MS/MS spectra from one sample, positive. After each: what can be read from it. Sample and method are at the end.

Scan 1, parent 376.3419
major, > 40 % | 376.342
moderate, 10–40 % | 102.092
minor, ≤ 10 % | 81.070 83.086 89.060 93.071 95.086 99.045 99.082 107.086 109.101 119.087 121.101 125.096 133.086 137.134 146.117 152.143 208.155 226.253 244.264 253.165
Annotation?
The ion is C21H46NO4+. Class: Organonitrogen compounds. Estimated probability 0.98. Retention time: 4.5 min.
Peaks: 81.070: C6H9+ | 83.086: C6H11+ | 95.086: C7H11+ | 102.092: C5H12NO+ | 107.086: C8H11+ | 109.101: C8H13+ | 121.101: C9H13+ | 125.096: C8H13O+ | 146.117: C7H16NO2+ | 152.143: C10H18N+ | 208.155: C9H22NO4+ loss of C12H24 | 226.253: C15H32N+ loss of C6H14O4 | 244.264: C15H34NO+ loss of C6H12O3 | 376.342: C21H46NO4+ (precursor)

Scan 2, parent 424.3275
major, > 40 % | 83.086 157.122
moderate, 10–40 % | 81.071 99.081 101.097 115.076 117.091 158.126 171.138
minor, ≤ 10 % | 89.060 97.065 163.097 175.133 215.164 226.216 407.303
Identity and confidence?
Ion C21H46NO7+, likely [M+NH4]+ of C21H42O7; structure open. Estimated probability 0.91. Retention time: 4.5 min.
Possible structures for C21H42O7 [M+NH4]+ (probability): 0.17 C=CCOCC(C)OCC(C)OCC(C)OCC(C)OCC(C)OCC(C)O | 0.04 C=CCOCCCOCCCOCCCOCCCOCCCOCCCO (in silico) | 0.79 something else
Peaks: 81.071: C6H9+ | 83.086: C6H11+ | 89.060: C4H9O2+ | 97.065: C6H9O+ | 99.081: C6H11O+ | 101.097: C6H13O+ | 115.076: C6H11O2+ | 117.091: C6H13O2+ | 157.122: C9H17O2+ | 163.097: C7H15O4+ | 171.138: C10H19O2+ | 175.133: C9H19O3+ | 215.164: C12H23O3+ | 226.216: C14H28NO+ loss of C7H18O6 | 407.303: C21H43O7+ loss of NH3

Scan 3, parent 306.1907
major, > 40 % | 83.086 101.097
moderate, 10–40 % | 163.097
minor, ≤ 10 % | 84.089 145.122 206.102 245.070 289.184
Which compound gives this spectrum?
The ion is C14H28NO6+. Estimated probability 0.94. Retention time: 4.6 min.
Peaks: 83.086: C6H11+ | 101.097: C6H13O+ | 145.122: C8H17O2+ loss of C6H11NO4 | 163.097: C7H15O4+ loss of C7H13NO2 | 206.102: C8H16NO5+ loss of C6H12O

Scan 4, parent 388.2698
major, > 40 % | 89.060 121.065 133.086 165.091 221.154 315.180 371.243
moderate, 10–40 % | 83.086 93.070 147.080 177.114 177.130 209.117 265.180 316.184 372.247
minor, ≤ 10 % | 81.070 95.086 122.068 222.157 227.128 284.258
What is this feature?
Ion C20H38NO6+, likely [M+NH4]+ of C20H34O6; structure open. Estimated probability 0.98. Retention time: 4.6 min.
Possible structures for C20H34O6 [M+NH4]+ (probability): 0.16 CC(C)(C)c1ccc(OCCOCCOCCOCCOCCO)cc1 (in silico) | 0.84 something else
Peaks: 81.070: C6H9+ | 83.086: C6H11+ | 89.060: C4H9O2+ | 93.070: C7H9+ | 95.086: C7H11+ | 121.065: C8H9O+ | 147.080: C10H11O+ | 165.091: C10H13O2+ | 209.117: C12H17O3+ loss of C8H21NO3 | 227.128: C12H19O4+ loss of C8H19NO2 | 284.258: C17H34NO2+ loss of C3H4O4 | 315.180: C16H27O6+ loss of C4H11N | 371.243: C20H35O6+ loss of NH3

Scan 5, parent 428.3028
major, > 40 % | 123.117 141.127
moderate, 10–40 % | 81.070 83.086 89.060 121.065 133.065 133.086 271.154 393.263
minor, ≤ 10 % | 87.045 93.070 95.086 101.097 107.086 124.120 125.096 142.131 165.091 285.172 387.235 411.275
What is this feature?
Ion C23H42NO6+, likely [M+NH4]+ of C23H38O6; structure open. Estimated probability 0.96. Retention time: 4.6 min.
Peaks: 81.070: C6H9+ | 83.086: C6H11+ | 87.045: C4H7O2+ | 93.070: C7H9+ | 95.086: C7H11+ | 101.097: C6H13O+ | 107.086: C8H11+ | 121.065: C8H9O+ | 123.117: C9H15+ | 125.096: C8H13O+ | 133.065: C9H9O+ | 141.127: C9H17O+ | 165.091: C10H13O2+ | 271.154: C14H23O5+ loss of C9H19NO | 393.263: C23H37O5+ loss of H2O + NH3 | 411.275: C23H39O6+ loss of NH3

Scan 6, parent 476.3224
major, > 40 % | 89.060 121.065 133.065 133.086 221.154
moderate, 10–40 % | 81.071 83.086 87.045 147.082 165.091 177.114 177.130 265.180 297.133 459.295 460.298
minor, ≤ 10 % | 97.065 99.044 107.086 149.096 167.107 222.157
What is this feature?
Ion C24H46NO8+, likely [M+NH4]+ of C24H42O8; structure open. Estimated probability 0.94. Retention time: 4.6 min.
Possible structures for C24H42O8 [M+NH4]+ (probability): 0.12 CC(C)(C)c1ccc(OCCOCCOCCOCCOCCOCCOCCO)cc1 (in silico) | 0.03 CCC(C)c1ccc(OCCOCCOCCOCCOCCOCCOCCO)cc1 (in silico) | 0.85 something else
Peaks: 81.071: C6H9+ | 83.086: C6H11+ | 87.045: C4H7O2+ | 89.060: C4H9O2+ | 97.065: C6H9O+ | 99.044: C5H7O2+ | 107.086: C8H11+ | 121.065: C8H9O+ | 133.065: C9H9O+ | 149.096: C10H13O+ | 165.091: C10H13O2+ | 167.107: C10H15O2+ | 221.154: C14H21O2+ | 459.295: C24H43O8+ loss of NH3

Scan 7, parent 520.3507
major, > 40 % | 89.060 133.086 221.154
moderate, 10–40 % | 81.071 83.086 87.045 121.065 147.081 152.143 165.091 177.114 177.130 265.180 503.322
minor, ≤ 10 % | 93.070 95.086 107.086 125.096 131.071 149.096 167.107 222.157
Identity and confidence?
Ion C26H50NO9+, likely [M+NH4]+ of C26H46O9; structure open. Estimated probability 0.97. Retention time: 4.7 min.
Peaks: 81.071: C6H9+ | 83.086: C6H11+ | 87.045: C4H7O2+ | 89.060: C4H9O2+ | 93.070: C7H9+ | 95.086: C7H11+ | 107.086: C8H11+ | 121.065: C8H9O+ | 125.096: C8H13O+ | 131.071: C6H11O3+ | 147.081: C10H11O+ | 149.096: C10H13O+ | 152.143: C10H18N+ | 165.091: C10H13O2+ | 167.107: C10H15O2+ | 221.154: C14H21O2+ | 265.180: C16H25O3+ | 503.322: C26H47O9+ loss of NH3

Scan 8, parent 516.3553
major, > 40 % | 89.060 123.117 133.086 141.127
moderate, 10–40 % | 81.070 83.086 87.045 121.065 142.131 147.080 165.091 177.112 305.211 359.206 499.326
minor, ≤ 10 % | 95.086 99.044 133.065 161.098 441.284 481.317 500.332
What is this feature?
Ion C27H50NO8+, likely [M+NH4]+ of C27H46O8; structure open. Estimated probability 0.97. Retention time: 4.7 min.
Peaks: 81.070: C6H9+ | 83.086: C6H11+ | 87.045: C4H7O2+ | 95.086: C7H11+ | 99.044: C5H7O2+ | 121.065: C8H9O+ | 123.117: C9H15+ | 133.065: C9H9O+ | 141.127: C9H17O+ | 147.080: C10H11O+ | 165.091: C10H13O2+ | 359.206: C18H31O7+ loss of C9H19NO | 441.284: C24H41O7+ loss of C3H9NO | 481.317: C27H45O7+ loss of H2O + NH3 | 499.326: C27H47O8+ loss of NH3

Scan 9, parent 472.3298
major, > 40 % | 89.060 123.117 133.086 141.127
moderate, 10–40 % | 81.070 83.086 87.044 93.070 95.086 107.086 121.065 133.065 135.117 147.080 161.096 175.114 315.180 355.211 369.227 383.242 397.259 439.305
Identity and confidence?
Ion C25H46NO7+, likely [M+NH4]+ of C25H42O7; structure open. Class: Benzene and substituted derivatives. Estimated probability 0.96. Retention time: 4.8 min.
Peaks: 81.070: C6H9+ | 83.086: C6H11+ | 87.044: C4H7O2+ | 93.070: C7H9+ | 95.086: C7H11+ | 107.086: C8H11+ | 121.065: C8H9O+ | 123.117: C9H15+ | 133.065: C9H9O+ | 135.117: C10H15+ | 141.127: C9H17O+ | 147.080: C10H11O+ | 161.096: C11H13O+ | 315.180: C16H27O6+ loss of C9H19NO | 355.211: C19H31O6+ loss of C6H15NO | 369.227: C20H33O6+ loss of C5H13NO | 383.242: C21H35O6+ loss of C4H11NO | 397.259: C22H37O6+ loss of C3H9NO

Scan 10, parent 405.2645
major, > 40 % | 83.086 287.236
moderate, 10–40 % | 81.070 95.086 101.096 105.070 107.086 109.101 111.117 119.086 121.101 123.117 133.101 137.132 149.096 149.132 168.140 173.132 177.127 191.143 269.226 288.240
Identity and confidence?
Ion C24H37O5+, likely [M+H]+ of C24H36O5; structure open. Estimated probability 0.96. Retention time: 4.8 min.
Peaks: 81.070: C6H9+ | 83.086: C6H11+ | 95.086: C7H11+ | 101.096: C6H13O+ | 105.070: C8H9+ | 107.086: C8H11+ | 109.101: C8H13+ | 111.117: C8H15+ | 119.086: C9H11+ | 121.101: C9H13+ | 123.117: C9H15+ | 137.132: C10H17+ | 149.096: C10H13O+ | 149.132: C11H17+ | 173.132: C13H17+ | 177.127: C12H17O+ | 191.143: C13H19O+ | 269.226: C20H29+ loss of C4H8O5 | 287.236: C20H31O+ loss of C4H6O4

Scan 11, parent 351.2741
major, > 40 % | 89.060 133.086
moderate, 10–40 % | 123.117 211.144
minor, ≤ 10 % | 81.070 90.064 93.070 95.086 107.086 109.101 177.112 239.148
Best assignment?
The ion is C18H39O6+. Another ion of the same compound would help confirm this. Estimated probability 0.96. Retention time: 4.8 min.
Peaks: 81.070: C6H9+ | 89.060: C4H9O2+ | 93.070: C7H9+ | 95.086: C7H11+ | 107.086: C8H11+ | 109.101: C8H13+ | 123.117: C9H15+ | 177.112: C8H17O4+ loss of C10H22O2 | 239.148: C10H23O6+ loss of C8H16

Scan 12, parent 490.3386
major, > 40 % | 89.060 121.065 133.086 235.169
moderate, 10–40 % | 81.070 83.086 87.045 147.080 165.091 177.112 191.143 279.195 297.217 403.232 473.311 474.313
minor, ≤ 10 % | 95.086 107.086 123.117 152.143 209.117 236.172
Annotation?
Ion C25H48NO8+, likely [M+NH4]+ of C25H44O8; structure open. Estimated probability 0.97. Retention time: 4.9 min.
Possible structures for C25H44O8 [M+NH4]+ (probability): 0.12 CCC(C)(C)c1ccc(OCCOCCOCCOCCOCCOCCOCCO)cc1 (in silico) | 0.88 something else
Peaks: 81.070: C6H9+ | 83.086: C6H11+ | 87.045: C4H7O2+ | 89.060: C4H9O2+ | 95.086: C7H11+ | 107.086: C8H11+ | 121.065: C8H9O+ | 123.117: C9H15+ | 147.080: C10H11O+ | 152.143: C10H18N+ | 165.091: C10H13O2+ | 177.112: C8H17O4+ | 191.143: C13H19O+ | 209.117: C12H17O3+ | 235.169: C15H23O2+ | 403.232: C20H35O8+ loss of C5H13N | 473.311: C25H45O8+ loss of NH3

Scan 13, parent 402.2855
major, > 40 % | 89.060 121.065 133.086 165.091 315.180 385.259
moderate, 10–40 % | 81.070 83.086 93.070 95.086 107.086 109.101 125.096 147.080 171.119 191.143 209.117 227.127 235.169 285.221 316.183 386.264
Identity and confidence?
Ion C21H40NO6+, likely [M+NH4]+ of C21H36O6; structure open. Class: Benzene and substituted derivatives. Estimated probability 0.98. Retention time: 4.9 min.
Possible structures for C21H36O6 [M+NH4]+ (probability): 0.11 CCC(C)(C)c1ccc(OCCOCCOCCOCCOCCO)cc1 | 0.89 something else
Peaks: 81.070: C6H9+ | 83.086: C6H11+ | 93.070: C7H9+ | 95.086: C7H11+ | 107.086: C8H11+ | 109.101: C8H13+ | 121.065: C8H9O+ | 125.096: C8H13O+ | 147.080: C10H11O+ | 165.091: C10H13O2+ | 191.143: C13H19O+ | 209.117: C12H17O3+ loss of C9H23NO3 | 227.127: C12H19O4+ loss of C9H21NO2 | 285.221: C20H29O+ loss of CH11NO5 | 315.180: C16H27O6+ loss of C5H13N | 385.259: C21H37O6+ loss of NH3

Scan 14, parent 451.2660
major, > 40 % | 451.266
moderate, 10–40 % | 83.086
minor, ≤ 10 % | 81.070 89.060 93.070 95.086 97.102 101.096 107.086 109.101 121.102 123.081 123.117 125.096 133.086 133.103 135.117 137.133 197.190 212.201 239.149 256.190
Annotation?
Ion C23H40NaO7+, likely [M+Na]+ of C23H40O7; structure open. Class: Benzene and substituted derivatives. Another ion of the same compound would help confirm this. Estimated probability 0.92. Retention time: 4.9 min.
Peaks: 81.070: C6H9+ | 83.086: C6H11+ | 89.060: C4H9O2+ | 93.070: C7H9+ | 95.086: C7H11+ | 97.102: C7H13+ | 101.096: C6H13O+ | 107.086: C8H11+ | 109.101: C8H13+ | 121.102: C9H13+ | 123.081: C8H11O+ | 123.117: C9H15+ | 125.096: C8H13O+ | 135.117: C10H15+ | 137.133: C10H17+ | 197.190: C13H25O+ | 239.149: C10H23O6+ | 451.266: C23H40NaO7+ (precursor)

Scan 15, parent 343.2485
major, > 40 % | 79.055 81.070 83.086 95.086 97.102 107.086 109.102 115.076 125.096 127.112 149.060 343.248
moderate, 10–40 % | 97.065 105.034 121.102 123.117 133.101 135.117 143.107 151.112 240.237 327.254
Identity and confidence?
Ion C19H35O5+, likely [M+H]+ of C19H34O5; structure open. Estimated probability 0.75. Retention time: 5.0 min.
Peaks: 79.055: C6H7+ | 81.070: C6H9+ | 83.086: C6H11+ | 95.086: C7H11+ | 97.065: C6H9O+ | 97.102: C7H13+ | 105.034: C7H5O+ | 107.086: C8H11+ | 109.102: C8H13+ | 115.076: C6H11O2+ | 121.102: C9H13+ | 123.117: C9H15+ | 125.096: C8H13O+ | 127.112: C8H15O+ | 135.117: C10H15+ | 143.107: C8H15O2+ | 149.060: C9H9O2+ loss of C10H26O3 | 151.112: C10H15O+ loss of C9H20O4 | 343.248: C19H35O5+ (precursor)

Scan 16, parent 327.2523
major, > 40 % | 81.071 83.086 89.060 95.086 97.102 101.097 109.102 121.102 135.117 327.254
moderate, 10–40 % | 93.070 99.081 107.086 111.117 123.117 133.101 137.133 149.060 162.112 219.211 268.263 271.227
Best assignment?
The ion is C19H35O4+. Estimated probability 0.99. Co-elutes with scan 15, which gives this ion as a fragment: possibly formed in the source. Retention time: 5.0 min.
Peaks: 81.071: C6H9+ | 83.086: C6H11+ | 93.070: C7H9+ | 95.086: C7H11+ | 97.102: C7H13+ | 99.081: C6H11O+ | 101.097: C6H13O+ | 107.086: C8H11+ | 109.102: C8H13+ | 111.117: C8H15+ | 121.102: C9H13+ | 123.117: C9H15+ | 135.117: C10H15+ loss of C9H20O4 | 137.133: C10H17+ loss of C9H18O4 | 149.060: C9H9O2+ loss of C10H26O2 | 219.211: C16H27+ loss of C3H8O4 | 271.227: C16H31O3+ loss of C3H4O | 327.254: C19H35O4+ (precursor)

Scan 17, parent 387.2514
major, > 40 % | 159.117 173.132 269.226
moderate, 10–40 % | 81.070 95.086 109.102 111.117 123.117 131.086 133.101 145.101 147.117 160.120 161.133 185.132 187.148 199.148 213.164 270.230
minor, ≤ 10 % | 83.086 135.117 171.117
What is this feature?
Best ion formula, uncertain: C24H35O4+. Estimated probability 0.79. Retention time: 5.1 min.
Peaks: 81.070: C6H9+ | 83.086: C6H11+ | 95.086: C7H11+ | 109.102: C8H13+ | 111.117: C8H15+ | 123.117: C9H15+ | 131.086: C10H11+ | 135.117: C10H15+ | 145.101: C11H13+ | 147.117: C11H15+ | 159.117: C12H15+ | 161.133: C12H17+ | 171.117: C13H15+ | 173.132: C13H17+ | 185.132: C14H17+ | 187.148: C14H19+ | 199.148: C15H19+ loss of C9H16O4 | 213.164: C16H21+ loss of C8H14O4 | 269.226: C20H29+ loss of C4H6O4

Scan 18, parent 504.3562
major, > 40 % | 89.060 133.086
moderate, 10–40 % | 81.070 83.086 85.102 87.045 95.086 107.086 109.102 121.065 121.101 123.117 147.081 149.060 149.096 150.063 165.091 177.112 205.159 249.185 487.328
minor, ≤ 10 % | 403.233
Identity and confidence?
Ion C26H50NO8+, likely [M+NH4]+ of C26H46O8; structure open. Class: Benzene and substituted derivatives. Estimated probability 0.94. Retention time: 5.1 min.
Peaks: 81.070: C6H9+ | 83.086: C6H11+ | 85.102: C6H13+ | 87.045: C4H7O2+ | 89.060: C4H9O2+ | 95.086: C7H11+ | 107.086: C8H11+ | 109.102: C8H13+ | 121.065: C8H9O+ | 121.101: C9H13+ | 123.117: C9H15+ | 147.081: C10H11O+ | 149.060: C9H9O2+ | 149.096: C10H13O+ | 165.091: C10H13O2+ | 177.112: C8H17O4+ | 205.159: C14H21O+ | 249.185: C16H25O2+ | 403.233: C20H35O8+ loss of C6H15N | 487.328: C26H47O8+ loss of NH3

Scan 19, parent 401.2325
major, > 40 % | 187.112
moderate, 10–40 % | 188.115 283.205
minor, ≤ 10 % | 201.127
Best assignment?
Ion C24H33O5+, likely [M+H]+ of C24H32O5; structure open. Class: Prenol lipids. Estimated probability 0.98. Retention time: 5.2 min.
Possible structures for C24H32O5 [M+H]+ (probability): 0.44 Abiesadine q, CC(C)c1ccc2c(c1)C(=O)CC1C(C)(COC(=O)CCC(=O)O)CCCC21C | 0.04 COC(=O)CC(=O)OCC1(C)CCCC2(C)c3ccc(C(C)C)cc3C(=O)CC12 (in silico) | 0.52 something else
Peaks: 187.112: C13H15O+ | 201.127: C14H17O+ | 283.205: C20H27O+ loss of C4H6O4

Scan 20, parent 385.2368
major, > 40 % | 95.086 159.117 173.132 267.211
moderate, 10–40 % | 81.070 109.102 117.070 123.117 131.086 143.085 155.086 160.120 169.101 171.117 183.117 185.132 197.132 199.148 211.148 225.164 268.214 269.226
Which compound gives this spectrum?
The ion is C24H33O4+. Estimated probability 1.00. Retention time: 5.2 min.
Peaks: 81.070: C6H9+ | 95.086: C7H11+ | 109.102: C8H13+ | 117.070: C9H9+ | 123.117: C9H15+ | 131.086: C10H11+ | 143.085: C11H11+ | 155.086: C12H11+ | 159.117: C12H15+ | 169.101: C13H13+ | 171.117: C13H15+ | 173.132: C13H17+ | 183.117: C14H15+ | 185.132: C14H17+ | 197.132: C15H17+ loss of C9H16O4 | 199.148: C15H19+ loss of C9H14O4 | 211.148: C16H19+ loss of C8H14O4 | 225.164: C17H21+ loss of C7H12O4 | 267.211: C20H27+ loss of C4H6O4 | 269.226: C20H29+ loss of C4H4O4

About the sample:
Listed for the study as a whole: Homo sapiens, environmental samples
MS platform: Orbitrap (Q-Exactive)
Preparation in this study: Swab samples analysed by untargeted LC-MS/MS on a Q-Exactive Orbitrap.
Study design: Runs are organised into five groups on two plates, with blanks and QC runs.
Run details: material: swab
